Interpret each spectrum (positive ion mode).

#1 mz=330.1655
55.0535[10] C4H7+
56.0491[18] C3H6N+
57.0328[4] C3H5O+
69.0695[5] C5H9+
70.0645[14] C4H8N+
72.0804[90] C4H10N+
74.0598[31] C3H8NO+
84.0441[50] C4H6NO+
84.0797[10]
86.0959[60] C5H12N+
102.0555[27] C4H8NO2+
110.0716[9] C5H8N3+
120.0658[100] C4H10NO3+
121.0713[4]
129.1018[9] C6H13N2O+
138.0931[5]
156.0779[5]
183.1130[70] C9H15N2O2+ loss of C5H9NO4
184.1158[9]
185.1647[20] C10H21N2O+ loss of C4H3NO5
201.1242[6] C9H17N2O3+ loss of C5H7NO3
Annotation: The ion is C14H24N3O6+. Eluted at 6.0 min.

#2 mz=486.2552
70.0644[58] C4H8N+
72.0803[8] C4H10N+
84.0438[34] C4H6NO+
84.0805[12] C5H10N+
86.0960[72] C5H12N+
87.0992[4]
101.0708[6] C4H9N2O+
102.0559[4] C4H8NO2+
110.0710[6] C5H8N3+
120.0814[8] C8H10N+
129.1035[7]
130.0509[8] C5H8NO3+
131.1182[21] C6H15N2O+
147.0758[4] C5H11N2O3+
209.0935[4]
225.1238[5] C11H17N2O3+
242.1500[12] C11H20N3O3+
245.1131[100] C10H17N2O5+
246.1160[8]
Annotation: C21H36N5O8+; most likely C21H35N5O8 as [M+H]+. No structure assigned. Eluted at 6.0 min.

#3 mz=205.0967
91.0541[21] C7H7+ loss of C4H6N2O2
115.0543[30] C9H7+ loss of C2H6N2O2
117.0575[22] C8H7N+•
118.0651[33] C8H8N+ (piece *c1c[nH]c2ccccc12)
130.0651[14] C9H8N+ indolylmethyl (quinolinium)
132.0808[13] C9H10N+ (piece *Cc1c[nH]c2ccccc12)
142.0652[13] C10H8N+ loss of CH5NO2
143.0729[15] C10H9N+•
144.0806[29] C10H10N+ loss of CH3NO2
146.0600[100] C9H8NO+ loss of C2H5NO
147.0635[9]
159.0915[15] C10H11N2+ tryptophan immonium
170.0601[11] C11H8NO+ loss of H2O + NH3
188.0705[53] C11H10NO2+ loss of NH3
189.0734[6]
Annotation: C11H12N2O2, seen as [M+H]+. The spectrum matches Tryptophan, [nH]1cc(CC(N)C(=O)O)c2ccccc12 (MSI level 2). Isomers are not excluded. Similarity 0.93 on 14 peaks. Eluted at 6.0 min.

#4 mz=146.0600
65.0374[14]
89.0383[9] C7H5+ loss of C2H3NO
90.0466[11] C7H6+•
91.0539[49] C7H7+ loss of C2HNO
92.0569[7]
117.0580[18] C8H7N+•
118.0652[100] C8H8N+ loss of CO
119.0687[8]
146.0598[10] C9H8NO+ precursor
Annotation: The ion is C9H8NO+. May be an in-source fragment. Eluted at 6.0 min.

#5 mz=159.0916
56.0483[4]
65.0379[5] C5H5+ loss of C5H6N2
77.0384[7] C6H5+ loss of C4H6N2
89.0385[16] C7H5+ loss of C3H6N2
90.0468[14] C7H6+•
91.0548[4] C7H7+ loss of C3H4N2
102.0456[5]
103.0543[5] C8H7+ loss of C2H4N2
105.0706[9] C8H9+ loss of C2H2N2
115.0545[45] C9H7+ loss of CH4N2
116.0508[7]
117.0574[50] C8H7N+•
130.0658[39] C9H8N+ loss of CH3N
131.0699[4]
132.0810[100] C9H10N+ loss of HCN
142.0654[26] C10H8N+ loss of NH3
143.0740[6]
159.0914[60] C10H11N2+ precursor
Annotation: C10H11N2+; most likely C10H10N2 as [M+H]+. No structure assigned. Eluted at 6.0 min.
Possible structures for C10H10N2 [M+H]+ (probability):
- 1,2,3,4-tetrahydropyrrolo[2,3-b]indole, c1ccc2c3c([nH]c2c1)NCC3, p=0.39
- 3-(aziridin-2-yl)-1H-indole, c1ccc2c(C3CN3)c[nH]c2c1, p=0.10
- 2-(1H-indol-3-yl)ethanimine, N=CCc1c[nH]c2ccccc12, p=0.06
- not listed, p=0.45

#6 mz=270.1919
60.0554[4]
69.0695[7] C5H9+
70.0647[22] C4H8N+
84.0797[7]
85.0390[6] C3H5N2O+ loss of C9H19N3O
86.0958[11] C5H12N+ loss of C7H12N4O2
98.0601[15] C5H8NO+ loss of C7H16N4O
138.1279[6] C9H16N+ loss of C3H8N4O2
183.1489[18] C10H19N2O+ loss of C2H5N3O
211.1443[100] C11H19N2O2+ loss of CH5N3
212.1467[10]
253.1663[5] C12H21N4O2+ loss of NH3
270.1913[28] C12H24N5O2+ precursor
Annotation: C12H24N5O2+; most likely C12H23N5O2 as [M+H]+. No structure assigned. Eluted at 6.0 min.
Possible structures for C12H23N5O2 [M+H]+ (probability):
- cyclo(L-Leu-Arg), CC(C)CC1NC(=O)C(CCCNC(=N)N)NC1=O, p=0.44
- CCC(C)C1NC(=O)C(CCCNC(=N)N)NC1=O (in silico), p=0.07
- not listed, p=0.49

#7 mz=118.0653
63.0224[3] C5H3+ loss of C3H5N
65.0386[12] C5H5+ loss of C3H3N
89.0387[12] C7H5+ loss of CH3N
90.0458[12] C7H6+•
91.0543[44] C7H7+ loss of HCN
92.0583[2]
118.0651[100] C8H8N+ precursor
Annotation: The ion is C8H8N+. May be an in-source fragment. Eluted at 6.0 min.

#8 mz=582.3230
70.0647[16] C4H8N+
84.0440[14] C4H6NO+
84.0804[29] C5H10N+
129.0659[5] C5H9N2O2+
129.1024[100] C6H13N2O+
130.1053[6]
215.1388[32] C10H19N2O3+
240.1341[6] C11H18N3O3+
582.3233[27] C26H44N7O8+ precursor
Annotation: C26H44N7O8+; most likely C26H43N7O8 as [M+H]+. No structure assigned. Likely class: Polypeptides. Eluted at 6.0 min.
Possible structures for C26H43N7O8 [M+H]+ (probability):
- CC(C)C(NC(=O)C1CCCN1C(=O)C(CCCCN)NC(=O)C(CCC(N)=O)NC(=O)C1CCC(=O)N1)C(=O)O (in silico), p=0.21
- not listed, p=0.79

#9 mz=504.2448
70.0646[94] C4H8N+
84.0431[4]
130.0502[8] C5H8NO3+
136.0761[11] C8H10NO+
147.0763[20] C5H11N2O3+
233.1283[13] C13H17N2O2+
244.1290[100] C10H18N3O4+
245.1321[10]
261.1226[5] C14H17N2O3+
Annotation: C24H34N5O7+; most likely C24H33N5O7 as [M+H]+. No structure assigned. Eluted at 6.0 min.
Possible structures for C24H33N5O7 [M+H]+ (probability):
- NC(=O)CCC(NC(=O)C1CCCN1C(=O)C(Cc1ccc(O)cc1)NC(=O)C1CCCN1)C(=O)O (in silico), p=0.23
- not listed, p=0.77

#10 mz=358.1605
56.0479[6]
68.0486[5] C4H6N+
69.0691[6] C5H9+
70.0647[66] C4H8N+
71.0678[7]
72.0807[30] C4H10N+
74.0598[6] C3H8NO+
83.0606[4] C4H7N2+
84.0438[31] C4H6NO+
84.0805[33] C5H10N+
86.0959[100] C5H12N+
87.0980[8]
88.0383[5]
102.0544[5] C4H8NO2+
116.0700[11] C5H10NO2+
129.1026[17] C6H13N2O+
130.0511[5]
130.0861[5] C6H12NO2+
132.1008[8]
133.0614[21] C4H9N2O3+
143.1188[7] C7H15N2O+
147.1129[6] C6H15N2O2+
148.0599[5] C5H10NO4+
161.0456[4]
161.0914[5] C6H13N2O3+ loss of C9H11NO4
171.1125[7] C8H15N2O2+ loss of C7H9NO5
183.1134[11] C9H15N2O2+ loss of C6H9NO5
183.1514[5]
187.1065[5]
198.1274[6] C14H16N+ loss of CH8N2O7
199.1819[17]
225.0796[6]
244.1290[15] C10H18N3O4+ loss of C5H6O3
244.1629[5]
245.1125[8] C10H17N2O5+ loss of C5H7NO2
246.1440[11] C10H20N3O4+ loss of C5H4O3
Annotation: The ion is C15H24N3O7+. Another ion of the same compound would help confirm this. Eluted at 6.0 min.

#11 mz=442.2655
70.0646[57] C4H8N+
72.0801[6] C4H10N+
86.0960[28] C5H12N+
133.0609[7] C4H9N2O3+
185.1650[12] C10H21N2O+
213.0873[8] C9H13N2O4+
230.1135[100] C9H16N3O4+
231.1163[9]
Annotation: C20H36N5O6+; most likely C20H35N5O6 as [M+H]+. No structure assigned. Eluted at 6.1 min.
Possible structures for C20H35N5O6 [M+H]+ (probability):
- CC(C)CC(N)C(=O)NC(C(=O)N1CCCC1C(=O)NC(CC(N)=O)C(=O)O)C(C)C (in silico), p=0.07
- CCC(C)C(N)C(=O)NC(C(=O)N1CCCC1C(=O)NC(CC(N)=O)C(=O)O)C(C)C (in silico), p=0.04
- not listed, p=0.89

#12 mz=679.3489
70.0647[8] C4H8N+
84.0441[5] C4H6NO+
110.0714[100] C5H8N3+
111.0750[5]
130.0499[4] C5H8NO3+
155.0930[21] C6H11N4O+
176.0817[6] C9H10N3O+
244.1290[12] C10H18N3O4+
249.0980[4]
266.1248[17]
323.1454[4]
408.2353[5]
436.2303[19]
679.3494[35] C29H47N10O9+ precursor
Annotation: C29H47N10O9+; most likely C29H46N10O9 as [M+H]+. No structure assigned. Eluted at 6.1 min.
Possible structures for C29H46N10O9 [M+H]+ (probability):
- CC(C)CC(NC(=O)CNC(=O)C(CCC(N)=O)NC(=O)C(N)Cc1cnc[nH]1)C(=O)N1CCCC1C(=O)NC(CCC(N)=O)C(=O)O, p=0.23
- CCC(C)C(NC(=O)CNC(=O)C(CCC(N)=O)NC(=O)C(N)Cc1cnc[nH]1)C(=O)N1CCCC1C(=O)NC(CCC(N)=O)C(=O)O (in silico), p=0.07
- not listed, p=0.70

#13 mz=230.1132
55.0531[6]
56.0486[9] C3H6N+ loss of C6H10N2O4
69.0693[12] C5H9+ loss of C4H7N3O4
70.0648[45] C4H8N+ loss of C5H8N2O4
72.0799[39] C4H10N+ loss of C5H6N2O4
84.0440[38] C4H6NO+ loss of C5H10N2O3
84.0800[11] C5H10N+ loss of C4H6N2O4
86.0961[100] C5H12N+ loss of C4H4N2O4
87.0995[6]
116.0709[77] C5H10NO2+ loss of C4H6N2O2
117.0734[5]
183.1131[18]
Annotation: The ion is C9H16N3O4+. May be an in-source fragment. Possibly an in-source product of scan 11. Eluted at 6.1 min.

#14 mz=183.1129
55.0543[13] C4H7+ loss of C5H8N2O2
55.9346[12]
56.0497[32] C3H6N+ loss of C6H9NO2
69.0342[16] C4H5O+ loss of C5H10N2O
70.0646[29] C4H8N+ loss of C5H7NO2
72.0272[8]
72.0812[28] C4H10N+ loss of C5H5NO2
83.0665[13]
84.0437[100] C4H6NO+ loss of C5H9NO
85.0452[9]
86.0959[17] C5H12N+ loss of C4H3NO2
91.0516[15]
95.0488[25] C6H7O+ loss of C3H8N2O
110.0720[19]
122.0841[8]
123.0911[21] C7H11N2+ loss of C2H4O2
138.0921[36] C8H12NO+ loss of CH3NO
165.1042[8]
181.1064[17]
Annotation: The ion is C9H15N2O2+. May be an in-source fragment. Eluted at 6.2 min.

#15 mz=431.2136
60.0438[15] C2H6NO+
70.0647[100] C4H8N+
71.0678[6]
72.0803[14] C4H10N+
84.0442[17] C4H6NO+
84.0807[6] C5H10N+
86.0962[30] C5H12N+
102.0551[14] C4H8NO2+
118.0654[23] C8H8N+
118.0865[7] C5H12NO2+
132.0807[12] C9H10N+
143.0727[8]
144.0818[9] C10H10N+
146.0603[32] C9H8NO+
157.0973[37] C7H13N2O2+
159.0922[6] C10H11N2+
170.0604[6] C11H8NO+
183.1132[7] C9H15N2O2+
185.0926[34] C8H13N2O3+
188.0709[62] C11H10NO2+
199.1076[12] C9H15N2O3+
203.1392[10] C9H19N2O3+
205.0974[24] C11H13N2O2+
215.1384[6] C10H19N2O3+
227.1031[15] C10H15N2O4+
229.1183[8] C10H17N2O4+
247.1273[5]
314.1353[11] C13H20N3O6+ loss of C5H11NO2
344.1818[13] C15H26N3O6+ loss of C3H5NO2
Annotation: C18H31N4O8+; most likely C18H30N4O8 as [M+H]+. No structure assigned. Likely class: Polypeptides. Eluted at 6.2 min.
Possible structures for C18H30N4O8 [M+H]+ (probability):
- CC(C)C(NC(=O)C(CCC(=O)O)NC(=O)C1CCCN1C(=O)C(N)CO)C(=O)O (in silico), p=0.18
- not listed, p=0.82

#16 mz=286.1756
70.0646[100] C4H8N+
71.0685[5]
84.0801[7] C5H10N+
86.0963[9] C5H12N+
127.0865[62] C6H11N2O+ loss of C7H13NO3
129.1025[4] C6H13N2O+ loss of C7H11NO3
155.0821[22] C7H11N2O2+ loss of C6H13NO2
229.1546[16] C11H21N2O3+ loss of C2H3NO
Annotation: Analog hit: diprotin A | CCC(C)C(N)C(=O)N1CCCC1C(=O)NC(C(=O)O)C(C)CC | [M+H]+ | delta -56.0626 | -C4H8. Ion C13H24N3O4+, neutral C13H23N3O4. Treat the relationship as a lead only. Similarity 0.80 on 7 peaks. Eluted at 6.2 min.

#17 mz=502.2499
70.0645[43] C4H8N+
72.0802[35] C4H10N+
74.0594[5] C3H8NO+
86.0964[5] C5H12N+
187.1078[100] C8H15N2O3+
188.1109[9]
199.0712[7] C8H11N2O4+
217.0821[10] C8H13N2O5+
298.1398[5] C13H20N3O5+
Annotation: C21H36N5O9+; most likely C21H35N5O9 as [M+H]+. No structure assigned. Eluted at 6.2 min.

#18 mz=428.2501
70.0646[47] C4H8N+
84.0438[5] C4H6NO+
86.0959[17] C5H12N+
130.0499[8] C5H8NO3+
147.0764[31] C5H11N2O3+
157.1336[19] C8H17N2O+
185.1286[6] C9H17N2O2+
227.1025[9] C10H15N2O4+
244.1292[100] C10H18N3O4+ loss of C9H16N2O2
245.1320[22]
Annotation: C19H34N5O6+; most likely C19H33N5O6 as [M+H]+. No structure assigned. Likely class: Polypeptides. Eluted at 6.2 min.
Possible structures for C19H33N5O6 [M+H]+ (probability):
- CCC(C)C(NC(=O)C(C)N)C(=O)N1CCCC1C(=O)NC(CCC(N)=O)C(=O)O (in silico), p=0.07
- CC(C)CC(NC(=O)C(C)N)C(=O)N1CCCC1C(=O)NC(CCC(N)=O)C(=O)O (in silico), p=0.06
- not listed, p=0.87

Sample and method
Sample origin: Pseudomonas aeruginosa
Acquired on: timsTOF Pro
Sample: strain: isolate ESP088; medium: LB medium; method: reversed-phase C18 LC-MS, ESI positive, timsTOF Pro; time: grown to OD600 about 2; material: bacterial cell pellet; extract: methanol
Project: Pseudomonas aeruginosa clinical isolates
